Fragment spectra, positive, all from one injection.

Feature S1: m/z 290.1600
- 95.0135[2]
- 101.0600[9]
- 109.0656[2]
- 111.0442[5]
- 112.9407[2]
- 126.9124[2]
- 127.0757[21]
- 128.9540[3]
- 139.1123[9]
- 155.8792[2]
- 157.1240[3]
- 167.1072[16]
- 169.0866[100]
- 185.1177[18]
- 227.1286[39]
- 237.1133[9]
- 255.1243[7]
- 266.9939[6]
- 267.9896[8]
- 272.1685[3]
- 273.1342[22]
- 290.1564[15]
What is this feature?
Composition C13H24NO6+; not identified further. Observed at 1.8 min.
Peak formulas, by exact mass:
- 101.0600 C5H9O2+
- 111.0442 C6H7O2+
- 127.0757 C7H11O2+
- 139.1123 C9H15O+
- 167.1072 C10H15O2+
- 169.0866 C9H13O3+
- 185.1177 C10H17O3+
- 227.1286 C12H19O4+ (loss of CH5NO2)
- 237.1133 C13H17O4+ (loss of 2 H2O + NH3)
- 273.1342 C13H21O6+ (loss of NH3)

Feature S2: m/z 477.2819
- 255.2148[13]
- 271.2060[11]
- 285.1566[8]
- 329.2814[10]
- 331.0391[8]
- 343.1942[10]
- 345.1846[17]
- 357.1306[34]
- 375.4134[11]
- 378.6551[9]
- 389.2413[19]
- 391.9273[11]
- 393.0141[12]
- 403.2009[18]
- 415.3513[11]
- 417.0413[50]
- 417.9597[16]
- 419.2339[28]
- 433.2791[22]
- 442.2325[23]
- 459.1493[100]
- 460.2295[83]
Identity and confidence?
No confident match or formula. Observed at 0.3 min.

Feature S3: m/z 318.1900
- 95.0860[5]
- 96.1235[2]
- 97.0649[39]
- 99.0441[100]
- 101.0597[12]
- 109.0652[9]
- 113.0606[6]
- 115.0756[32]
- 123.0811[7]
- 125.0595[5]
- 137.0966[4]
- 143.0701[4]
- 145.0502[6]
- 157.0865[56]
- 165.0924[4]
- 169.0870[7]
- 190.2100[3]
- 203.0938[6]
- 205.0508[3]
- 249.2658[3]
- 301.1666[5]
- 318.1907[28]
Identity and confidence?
Likely formula C15H24O6 ([M+NH4]+, ion C15H28NO6+). Observed at 1.6 min.
Peak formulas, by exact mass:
- 95.0860 C7H11+
- 97.0649 C6H9O+
- 99.0441 C5H7O2+
- 101.0597 C5H9O2+
- 109.0652 C7H9O+
- 113.0606 C6H9O2+
- 115.0756 C6H11O2+
- 123.0811 C8H11O+
- 125.0595 C7H9O2+
- 137.0966 C9H13O+
- 143.0701 C7H11O3+
- 145.0502 C6H9O4+
- 157.0865 C8H13O3+
- 169.0870 C9H13O3+
- 318.1907 precursor

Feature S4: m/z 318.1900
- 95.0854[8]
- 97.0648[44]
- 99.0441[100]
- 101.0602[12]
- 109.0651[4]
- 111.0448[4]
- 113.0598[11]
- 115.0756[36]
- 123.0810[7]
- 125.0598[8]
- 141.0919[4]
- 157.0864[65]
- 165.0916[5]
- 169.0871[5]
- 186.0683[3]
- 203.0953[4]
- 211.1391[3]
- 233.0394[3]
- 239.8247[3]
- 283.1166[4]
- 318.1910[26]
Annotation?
Likely formula C15H24O6 ([M+NH4]+, ion C15H28NO6+). Observed at 1.7 min.
Peak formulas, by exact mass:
- 95.0854 C7H11+
- 97.0648 C6H9O+
- 99.0441 C5H7O2+
- 101.0602 C5H9O2+
- 109.0651 C7H9O+
- 111.0448 C6H7O2+
- 113.0598 C6H9O2+
- 115.0756 C6H11O2+
- 123.0810 C8H11O+
- 125.0598 C7H9O2+
- 157.0864 C8H13O3+
- 165.0916 C10H13O2+
- 169.0871 C9H13O3+
- 318.1910 precursor

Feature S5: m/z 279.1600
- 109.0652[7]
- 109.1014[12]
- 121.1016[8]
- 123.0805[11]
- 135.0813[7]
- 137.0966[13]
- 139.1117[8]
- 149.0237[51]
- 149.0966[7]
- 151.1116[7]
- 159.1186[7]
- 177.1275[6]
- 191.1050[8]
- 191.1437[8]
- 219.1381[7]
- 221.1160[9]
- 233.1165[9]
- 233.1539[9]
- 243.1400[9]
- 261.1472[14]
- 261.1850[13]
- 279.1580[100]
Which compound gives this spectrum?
Likely formula C16H22O4 ([M+H]+, ion C16H23O4+). Observed at 1.0 min.
Possible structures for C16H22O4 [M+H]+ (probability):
- Dibutyl phthalate, CCCCOC(=O)c1ccccc1C(=O)OCCCC 12%
- Octyl hydrogen phthalate, CCCCCCCCOC(=O)c1ccccc1C(=O)O 4%
- none of these 84%
Peak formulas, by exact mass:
- 109.0652 C7H9O+
- 109.1014 C8H13+
- 121.1016 C9H13+
- 123.0805 C8H11O+
- 135.0813 C9H11O+
- 137.0966 C9H13O+
- 139.1117 C9H15O+
- 149.0237 C8H5O3+
- 149.0966 C10H13O+
- 151.1116 C10H15O+
- 177.1275 C12H17O+
- 191.1437 C13H19O+ (loss of C3H4O3)
- 219.1381 C14H19O2+ (loss of C2H4O2)
- 233.1539 C15H21O2+ (loss of CH2O2)
- 279.1580 precursor

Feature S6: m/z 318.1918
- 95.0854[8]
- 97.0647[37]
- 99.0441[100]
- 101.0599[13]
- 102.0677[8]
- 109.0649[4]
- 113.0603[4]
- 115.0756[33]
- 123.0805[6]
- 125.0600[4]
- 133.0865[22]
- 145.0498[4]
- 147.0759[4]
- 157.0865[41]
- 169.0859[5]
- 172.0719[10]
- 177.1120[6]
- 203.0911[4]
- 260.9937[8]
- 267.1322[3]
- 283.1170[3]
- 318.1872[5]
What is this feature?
Likely formula C15H24O6 ([M+NH4]+, ion C15H28NO6+). Observed at 2.2 min.
Peak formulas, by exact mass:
- 95.0854 C7H11+
- 97.0647 C6H9O+
- 99.0441 C5H7O2+
- 101.0599 C5H9O2+
- 109.0649 C7H9O+
- 113.0603 C6H9O2+
- 115.0756 C6H11O2+
- 123.0805 C8H11O+
- 133.0865 C6H13O3+
- 145.0498 C6H9O4+
- 157.0865 C8H13O3+
- 169.0859 C9H13O3+
- 177.1120 C8H17O4+
- 203.0911 C9H15O5+

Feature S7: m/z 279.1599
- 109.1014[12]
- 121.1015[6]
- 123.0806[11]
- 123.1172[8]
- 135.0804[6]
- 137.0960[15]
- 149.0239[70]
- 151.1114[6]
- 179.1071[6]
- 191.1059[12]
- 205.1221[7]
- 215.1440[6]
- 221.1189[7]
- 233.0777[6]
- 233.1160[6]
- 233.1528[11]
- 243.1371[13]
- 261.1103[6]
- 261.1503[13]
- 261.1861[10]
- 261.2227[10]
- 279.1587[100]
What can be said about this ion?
Likely formula C16H22O4 ([M+H]+, ion C16H23O4+). Observed at 2.0 min.
Possible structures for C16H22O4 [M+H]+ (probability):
- Dibutyl phthalate, CCCCOC(=O)c1ccccc1C(=O)OCCCC 12%
- Octyl hydrogen phthalate, CCCCCCCCOC(=O)c1ccccc1C(=O)O 4%
- none of these 84%
Peak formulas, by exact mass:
- 109.1014 C8H13+
- 121.1015 C9H13+
- 123.0806 C8H11O+
- 123.1172 C9H15+
- 135.0804 C9H11O+
- 137.0960 C9H13O+
- 149.0239 C8H5O3+
- 151.1114 C10H15O+
- 179.1071 C11H15O2+
- 205.1221 C13H17O2+ (loss of C3H6O2)
- 215.1440 C15H19O+ (loss of CH2O2 + H2O)
- 279.1587 precursor

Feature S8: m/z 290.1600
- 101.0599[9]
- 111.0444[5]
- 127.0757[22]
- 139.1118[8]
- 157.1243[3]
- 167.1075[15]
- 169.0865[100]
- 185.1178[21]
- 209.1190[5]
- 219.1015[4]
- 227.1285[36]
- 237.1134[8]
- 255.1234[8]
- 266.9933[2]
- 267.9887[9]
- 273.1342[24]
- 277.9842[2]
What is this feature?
Composition C13H24NO6+; not identified further. Observed at 1.6 min.
Peak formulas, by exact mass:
- 101.0599 C5H9O2+
- 111.0444 C6H7O2+
- 127.0757 C7H11O2+
- 139.1118 C9H15O+
- 167.1075 C10H15O2+
- 169.0865 C9H13O3+
- 185.1178 C10H17O3+
- 227.1285 C12H19O4+ (loss of CH5NO2)
- 237.1134 C13H17O4+ (loss of 2 H2O + NH3)
- 255.1234 C13H19O5+ (loss of H2O + NH3)
- 273.1342 C13H21O6+ (loss of NH3)

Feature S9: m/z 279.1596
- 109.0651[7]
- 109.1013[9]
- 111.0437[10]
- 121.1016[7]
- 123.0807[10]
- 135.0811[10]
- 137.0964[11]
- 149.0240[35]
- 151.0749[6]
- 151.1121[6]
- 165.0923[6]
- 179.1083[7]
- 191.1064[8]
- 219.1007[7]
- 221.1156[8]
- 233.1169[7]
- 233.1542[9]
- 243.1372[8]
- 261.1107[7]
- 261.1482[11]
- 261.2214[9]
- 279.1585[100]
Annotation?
Composition C16H23O4+; not identified further. Observed at 0.6 min.
Peak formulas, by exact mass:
- 109.0651 C7H9O+
- 109.1013 C8H13+
- 111.0437 C6H7O2+
- 121.1016 C9H13+
- 123.0807 C8H11O+
- 135.0811 C9H11O+
- 137.0964 C9H13O+
- 149.0240 C8H5O3+
- 151.0749 C9H11O2+
- 151.1121 C10H15O+
- 191.1064 C12H15O2+ (loss of C4H8O2)
- 233.1169 C14H17O3+ (loss of C2H6O)
- 233.1542 C15H21O2+ (loss of CH2O2)
- 261.1482 C16H21O3+ (loss of H2O)
- 279.1585 precursor

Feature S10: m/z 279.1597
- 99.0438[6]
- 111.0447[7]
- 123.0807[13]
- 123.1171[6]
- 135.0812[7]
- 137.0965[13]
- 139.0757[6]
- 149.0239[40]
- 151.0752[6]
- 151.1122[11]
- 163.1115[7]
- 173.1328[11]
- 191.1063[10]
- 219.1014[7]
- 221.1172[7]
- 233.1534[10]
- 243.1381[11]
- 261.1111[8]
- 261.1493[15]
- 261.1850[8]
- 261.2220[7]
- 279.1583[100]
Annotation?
Composition C16H23O4+; not identified further. Observed at 0.8 min.
Peak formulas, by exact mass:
- 99.0438 C5H7O2+
- 111.0447 C6H7O2+
- 123.0807 C8H11O+
- 123.1171 C9H15+
- 135.0812 C9H11O+
- 137.0965 C9H13O+
- 139.0757 C8H11O2+
- 149.0239 C8H5O3+
- 151.0752 C9H11O2+
- 151.1122 C10H15O+
- 163.1115 C11H15O+
- 173.1328 C13H17+
- 191.1063 C12H15O2+ (loss of C4H8O2)
- 219.1014 C13H15O3+ (loss of C3H8O)
- 221.1172 C13H17O3+ (loss of C3H6O)
- 233.1534 C15H21O2+ (loss of CH2O2)
- 243.1381 C16H19O2+ (loss of 2 H2O)
- 261.1493 C16H21O3+ (loss of H2O)
- 279.1583 precursor

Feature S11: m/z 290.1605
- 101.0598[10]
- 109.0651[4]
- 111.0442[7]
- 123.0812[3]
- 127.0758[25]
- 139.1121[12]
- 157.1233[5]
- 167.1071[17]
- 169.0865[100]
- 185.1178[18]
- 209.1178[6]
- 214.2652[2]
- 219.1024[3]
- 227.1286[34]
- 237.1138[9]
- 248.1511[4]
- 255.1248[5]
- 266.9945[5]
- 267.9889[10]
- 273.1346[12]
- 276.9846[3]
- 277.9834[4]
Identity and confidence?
Composition C13H24NO6+; not identified further. Observed at 0.7 min.
Peak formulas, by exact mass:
- 101.0598 C5H9O2+
- 109.0651 C7H9O+
- 111.0442 C6H7O2+
- 127.0758 C7H11O2+
- 139.1121 C9H15O+
- 157.1233 C9H17O2+
- 167.1071 C10H15O2+
- 169.0865 C9H13O3+
- 185.1178 C10H17O3+
- 209.1178 C12H17O3+ (loss of CH7NO3)
- 227.1286 C12H19O4+ (loss of CH5NO2)
- 273.1346 C13H21O6+ (loss of NH3)

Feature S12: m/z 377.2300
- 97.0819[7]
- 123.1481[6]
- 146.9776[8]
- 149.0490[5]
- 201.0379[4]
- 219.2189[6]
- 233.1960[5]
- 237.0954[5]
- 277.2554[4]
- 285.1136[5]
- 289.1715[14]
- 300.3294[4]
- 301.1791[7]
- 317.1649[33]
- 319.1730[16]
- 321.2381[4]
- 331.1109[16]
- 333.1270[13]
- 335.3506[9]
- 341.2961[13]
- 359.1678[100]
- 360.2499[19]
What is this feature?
Not annotated. Observed at 0.9 min.

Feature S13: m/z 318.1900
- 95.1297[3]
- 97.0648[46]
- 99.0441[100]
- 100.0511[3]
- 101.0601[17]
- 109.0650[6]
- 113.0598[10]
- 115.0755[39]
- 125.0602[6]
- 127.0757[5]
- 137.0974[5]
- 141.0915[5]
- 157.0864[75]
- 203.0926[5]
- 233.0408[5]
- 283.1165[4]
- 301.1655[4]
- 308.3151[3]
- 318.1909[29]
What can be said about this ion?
Likely formula C15H24O6 ([M+NH4]+, ion C15H28NO6+). Observed at 0.3 min.
Peak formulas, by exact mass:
- 97.0648 C6H9O+
- 99.0441 C5H7O2+
- 101.0601 C5H9O2+
- 109.0650 C7H9O+
- 113.0598 C6H9O2+
- 115.0755 C6H11O2+
- 125.0602 C7H9O2+
- 127.0757 C7H11O2+
- 141.0915 C8H13O2+
- 157.0864 C8H13O3+
- 203.0926 C9H15O5+
- 301.1655 C15H25O6+ (loss of NH3)
- 318.1909 precursor

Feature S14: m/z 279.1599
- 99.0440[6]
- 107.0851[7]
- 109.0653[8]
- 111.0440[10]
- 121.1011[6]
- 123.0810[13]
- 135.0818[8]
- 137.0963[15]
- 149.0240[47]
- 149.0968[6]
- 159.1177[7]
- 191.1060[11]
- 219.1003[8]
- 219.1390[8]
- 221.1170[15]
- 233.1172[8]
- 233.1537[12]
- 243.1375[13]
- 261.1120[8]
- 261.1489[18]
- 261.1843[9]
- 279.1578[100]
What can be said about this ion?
Composition C16H23O4+; not identified further. Observed at 0.4 min.
Peak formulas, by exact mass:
- 99.0440 C5H7O2+
- 107.0851 C8H11+
- 109.0653 C7H9O+
- 111.0440 C6H7O2+
- 121.1011 C9H13+
- 123.0810 C8H11O+
- 137.0963 C9H13O+
- 149.0240 C8H5O3+
- 149.0968 C10H13O+
- 159.1177 C12H15+
- 191.1060 C12H15O2+ (loss of C4H8O2)
- 219.1390 C14H19O2+ (loss of C2H4O2)
- 221.1170 C13H17O3+ (loss of C3H6O)
- 233.1172 C14H17O3+ (loss of C2H6O)
- 233.1537 C15H21O2+ (loss of CH2O2)
- 243.1375 C16H19O2+ (loss of 2 H2O)
- 261.1489 C16H21O3+ (loss of H2O)
- 279.1578 precursor

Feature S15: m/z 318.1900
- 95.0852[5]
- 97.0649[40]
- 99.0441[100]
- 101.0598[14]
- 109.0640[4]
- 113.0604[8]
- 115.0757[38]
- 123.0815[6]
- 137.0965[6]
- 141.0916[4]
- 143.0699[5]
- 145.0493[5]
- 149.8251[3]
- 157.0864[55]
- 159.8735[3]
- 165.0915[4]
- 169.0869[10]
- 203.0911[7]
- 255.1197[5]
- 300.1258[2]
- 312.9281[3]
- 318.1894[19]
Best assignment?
Likely formula C15H24O6 ([M+NH4]+, ion C15H28NO6+). Observed at 0.9 min.
Peak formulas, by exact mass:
- 95.0852 C7H11+
- 97.0649 C6H9O+
- 99.0441 C5H7O2+
- 101.0598 C5H9O2+
- 113.0604 C6H9O2+
- 115.0757 C6H11O2+
- 123.0815 C8H11O+
- 137.0965 C9H13O+
- 141.0916 C8H13O2+
- 143.0699 C7H11O3+
- 145.0493 C6H9O4+
- 157.0864 C8H13O3+
- 169.0869 C9H13O3+
- 203.0911 C9H15O5+
- 318.1894 precursor

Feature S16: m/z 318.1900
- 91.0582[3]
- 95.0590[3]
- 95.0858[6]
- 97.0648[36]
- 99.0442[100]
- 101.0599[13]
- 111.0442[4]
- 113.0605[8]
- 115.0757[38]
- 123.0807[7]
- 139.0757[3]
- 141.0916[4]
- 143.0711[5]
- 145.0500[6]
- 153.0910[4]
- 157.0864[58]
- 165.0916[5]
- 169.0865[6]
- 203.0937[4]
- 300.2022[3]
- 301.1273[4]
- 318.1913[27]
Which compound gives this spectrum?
Likely formula C15H24O6 ([M+NH4]+, ion C15H28NO6+). Observed at 2.0 min.
Peak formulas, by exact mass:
- 95.0858 C7H11+
- 97.0648 C6H9O+
- 99.0442 C5H7O2+
- 101.0599 C5H9O2+
- 113.0605 C6H9O2+
- 115.0757 C6H11O2+
- 123.0807 C8H11O+
- 141.0916 C8H13O2+
- 143.0711 C7H11O3+
- 145.0500 C6H9O4+
- 157.0864 C8H13O3+
- 165.0916 C10H13O2+
- 169.0865 C9H13O3+
- 318.1913 precursor

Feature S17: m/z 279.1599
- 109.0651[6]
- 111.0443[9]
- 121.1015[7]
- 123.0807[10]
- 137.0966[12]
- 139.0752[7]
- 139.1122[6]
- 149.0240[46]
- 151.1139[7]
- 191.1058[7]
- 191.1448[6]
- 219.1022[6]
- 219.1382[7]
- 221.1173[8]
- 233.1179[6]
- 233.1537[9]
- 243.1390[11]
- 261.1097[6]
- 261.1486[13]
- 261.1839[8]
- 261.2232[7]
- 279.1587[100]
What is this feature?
Composition C16H23O4+; not identified further. Observed at 1.4 min.
Peak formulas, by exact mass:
- 109.0651 C7H9O+
- 111.0443 C6H7O2+
- 121.1015 C9H13+
- 123.0807 C8H11O+
- 137.0966 C9H13O+
- 139.0752 C8H11O2+
- 139.1122 C9H15O+
- 149.0240 C8H5O3+
- 219.1022 C13H15O3+ (loss of C3H8O)
- 219.1382 C14H19O2+ (loss of C2H4O2)
- 221.1173 C13H17O3+ (loss of C3H6O)
- 233.1179 C14H17O3+ (loss of C2H6O)
- 233.1537 C15H21O2+ (loss of CH2O2)
- 243.1390 C16H19O2+ (loss of 2 H2O)
- 261.1486 C16H21O3+ (loss of H2O)
- 279.1587 precursor

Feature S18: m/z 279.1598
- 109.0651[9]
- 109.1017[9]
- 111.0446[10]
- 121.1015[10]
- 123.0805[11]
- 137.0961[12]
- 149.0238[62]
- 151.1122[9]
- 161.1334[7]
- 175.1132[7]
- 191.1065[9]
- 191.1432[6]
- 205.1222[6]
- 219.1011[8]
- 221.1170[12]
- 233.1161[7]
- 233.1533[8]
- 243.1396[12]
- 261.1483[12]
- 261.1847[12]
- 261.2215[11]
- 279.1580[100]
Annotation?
Composition C16H23O4+; not identified further. Observed at 1.6 min.
Peak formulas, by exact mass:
- 109.0651 C7H9O+
- 109.1017 C8H13+
- 111.0446 C6H7O2+
- 121.1015 C9H13+
- 123.0805 C8H11O+
- 137.0961 C9H13O+
- 149.0238 C8H5O3+
- 151.1122 C10H15O+
- 161.1334 C12H17+
- 191.1065 C12H15O2+ (loss of C4H8O2)
- 191.1432 C13H19O+ (loss of C3H4O3)
- 205.1222 C13H17O2+ (loss of C3H6O2)
- 219.1011 C13H15O3+ (loss of C3H8O)
- 221.1170 C13H17O3+ (loss of C3H6O)
- 233.1533 C15H21O2+ (loss of CH2O2)
- 261.1483 C16H21O3+ (loss of H2O)
- 279.1580 precursor

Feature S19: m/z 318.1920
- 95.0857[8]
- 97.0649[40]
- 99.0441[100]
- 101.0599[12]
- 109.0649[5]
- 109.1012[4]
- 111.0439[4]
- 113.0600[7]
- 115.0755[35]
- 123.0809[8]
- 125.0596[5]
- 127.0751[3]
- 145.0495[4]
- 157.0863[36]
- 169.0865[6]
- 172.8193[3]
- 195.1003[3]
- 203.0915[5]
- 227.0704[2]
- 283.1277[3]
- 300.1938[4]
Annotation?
Likely formula C15H24O6 ([M+NH4]+, ion C15H28NO6+). Observed at 1.3 min.
Peak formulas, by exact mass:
- 95.0857 C7H11+
- 97.0649 C6H9O+
- 99.0441 C5H7O2+
- 101.0599 C5H9O2+
- 109.0649 C7H9O+
- 109.1012 C8H13+
- 111.0439 C6H7O2+
- 113.0600 C6H9O2+
- 115.0755 C6H11O2+
- 123.0809 C8H11O+
- 125.0596 C7H9O2+
- 145.0495 C6H9O4+
- 157.0863 C8H13O3+
- 169.0865 C9H13O3+
- 203.0915 C9H15O5+

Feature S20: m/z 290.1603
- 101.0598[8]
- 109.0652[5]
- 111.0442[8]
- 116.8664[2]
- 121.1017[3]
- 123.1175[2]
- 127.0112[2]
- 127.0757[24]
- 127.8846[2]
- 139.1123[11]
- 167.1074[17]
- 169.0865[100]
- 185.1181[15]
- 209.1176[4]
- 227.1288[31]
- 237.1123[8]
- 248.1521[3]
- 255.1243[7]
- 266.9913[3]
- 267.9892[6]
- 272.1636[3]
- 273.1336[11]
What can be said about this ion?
Composition C13H24NO6+; not identified further. Observed at 1.0 min.
Peak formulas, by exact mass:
- 101.0598 C5H9O2+
- 109.0652 C7H9O+
- 111.0442 C6H7O2+
- 127.0757 C7H11O2+
- 139.1123 C9H15O+
- 167.1074 C10H15O2+
- 169.0865 C9H13O3+
- 185.1181 C10H17O3+
- 209.1176 C12H17O3+ (loss of CH7NO3)
- 227.1288 C12H19O4+ (loss of CH5NO2)
- 237.1123 C13H17O4+ (loss of 2 H2O + NH3)
- 273.1336 C13H21O6+ (loss of NH3)

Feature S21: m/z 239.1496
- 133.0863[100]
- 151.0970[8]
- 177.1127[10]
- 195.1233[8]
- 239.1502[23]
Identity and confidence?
Best structure, with high confidence: pentaethylene glycol, OCCOCCOCCOCCOCCO (C10H22O6, [M+H]+). Observed at 2.4 min.
Possible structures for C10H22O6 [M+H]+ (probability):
- pentaethylene glycol, OCCOCCOCCOCCOCCO 93%
- none of these 7%
Peak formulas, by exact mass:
- 133.0863 C6H13O3+ (*CCOCCOCCO)
- 151.0970 C6H15O4+ (*OCCOCCOCCO)
- 177.1127 C8H17O4+ (*CCOCCOCCOCCO)
- 195.1233 C8H19O5+ (loss of C2H4O)
- 239.1502 precursor

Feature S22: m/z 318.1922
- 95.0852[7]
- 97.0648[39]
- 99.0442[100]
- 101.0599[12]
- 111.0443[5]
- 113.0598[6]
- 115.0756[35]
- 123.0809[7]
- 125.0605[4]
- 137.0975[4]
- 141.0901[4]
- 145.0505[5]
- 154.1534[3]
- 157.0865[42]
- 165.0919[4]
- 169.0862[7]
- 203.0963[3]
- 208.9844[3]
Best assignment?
Likely formula C15H24O6 ([M+NH4]+, ion C15H28NO6+). Observed at 0.7 min.
Peak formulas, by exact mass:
- 95.0852 C7H11+
- 97.0648 C6H9O+
- 99.0442 C5H7O2+
- 101.0599 C5H9O2+
- 111.0443 C6H7O2+
- 113.0598 C6H9O2+
- 115.0756 C6H11O2+
- 123.0809 C8H11O+
- 125.0605 C7H9O2+
- 145.0505 C6H9O4+
- 157.0865 C8H13O3+
- 169.0862 C9H13O3+

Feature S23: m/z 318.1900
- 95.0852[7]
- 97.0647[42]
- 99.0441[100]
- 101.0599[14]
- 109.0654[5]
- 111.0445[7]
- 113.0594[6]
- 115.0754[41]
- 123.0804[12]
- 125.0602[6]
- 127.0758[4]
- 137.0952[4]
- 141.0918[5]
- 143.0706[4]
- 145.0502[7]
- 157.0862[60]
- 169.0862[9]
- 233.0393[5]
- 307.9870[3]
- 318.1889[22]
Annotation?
Likely formula C15H24O6 ([M+NH4]+, ion C15H28NO6+). Observed at 0.1 min.
Peak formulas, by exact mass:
- 95.0852 C7H11+
- 97.0647 C6H9O+
- 99.0441 C5H7O2+
- 101.0599 C5H9O2+
- 109.0654 C7H9O+
- 111.0445 C6H7O2+
- 113.0594 C6H9O2+
- 115.0754 C6H11O2+
- 123.0804 C8H11O+
- 125.0602 C7H9O2+
- 141.0918 C8H13O2+
- 143.0706 C7H11O3+
- 145.0502 C6H9O4+
- 157.0862 C8H13O3+
- 169.0862 C9H13O3+
- 318.1889 precursor

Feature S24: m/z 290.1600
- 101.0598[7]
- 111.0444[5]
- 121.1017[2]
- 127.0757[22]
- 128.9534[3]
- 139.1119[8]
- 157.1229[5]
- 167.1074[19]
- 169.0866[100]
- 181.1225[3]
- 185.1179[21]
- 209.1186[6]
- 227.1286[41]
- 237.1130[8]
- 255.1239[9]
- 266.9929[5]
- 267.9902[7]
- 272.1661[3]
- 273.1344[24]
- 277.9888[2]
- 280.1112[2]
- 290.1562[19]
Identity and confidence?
Composition C13H24NO6+; not identified further. Observed at 1.4 min.
Peak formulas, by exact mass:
- 101.0598 C5H9O2+
- 111.0444 C6H7O2+
- 127.0757 C7H11O2+
- 139.1119 C9H15O+
- 157.1229 C9H17O2+
- 167.1074 C10H15O2+
- 169.0866 C9H13O3+
- 185.1179 C10H17O3+
- 227.1286 C12H19O4+ (loss of CH5NO2)
- 237.1130 C13H17O4+ (loss of 2 H2O + NH3)
- 255.1239 C13H19O5+ (loss of H2O + NH3)
- 273.1344 C13H21O6+ (loss of NH3)

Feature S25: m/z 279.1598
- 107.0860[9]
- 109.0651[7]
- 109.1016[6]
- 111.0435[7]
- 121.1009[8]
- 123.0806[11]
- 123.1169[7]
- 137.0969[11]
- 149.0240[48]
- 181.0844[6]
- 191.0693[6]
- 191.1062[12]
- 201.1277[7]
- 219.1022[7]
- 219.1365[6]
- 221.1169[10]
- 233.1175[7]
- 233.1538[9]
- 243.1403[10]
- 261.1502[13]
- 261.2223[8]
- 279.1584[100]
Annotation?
Likely formula C16H22O4 ([M+H]+, ion C16H23O4+). Observed at 1.2 min.
Possible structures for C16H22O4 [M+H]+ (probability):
- Octyl hydrogen phthalate, CCCCCCCCOC(=O)c1ccccc1C(=O)O 12%
- Dibutyl phthalate, CCCCOC(=O)c1ccccc1C(=O)OCCCC 4%
- none of these 84%
Peak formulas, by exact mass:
- 107.0860 C8H11+
- 109.0651 C7H9O+
- 109.1016 C8H13+
- 111.0435 C6H7O2+
- 121.1009 C9H13+
- 123.0806 C8H11O+
- 123.1169 C9H15+
- 137.0969 C9H13O+
- 149.0240 C8H5O3+
- 191.1062 C12H15O2+ (loss of C4H8O2)
- 201.1277 C14H17O+ (loss of C2H6O3)
- 219.1022 C13H15O3+ (loss of C3H8O)
- 221.1169 C13H17O3+ (loss of C3H6O)
- 233.1175 C14H17O3+ (loss of C2H6O)
- 233.1538 C15H21O2+ (loss of CH2O2)
- 279.1584 precursor

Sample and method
Organism or sample type: Homo sapiens
Acquired on: LTQ Velos ETD
Material: cerebrospinal fluid
Method: LC-MS/MS lipidomics, positive mode
Clinical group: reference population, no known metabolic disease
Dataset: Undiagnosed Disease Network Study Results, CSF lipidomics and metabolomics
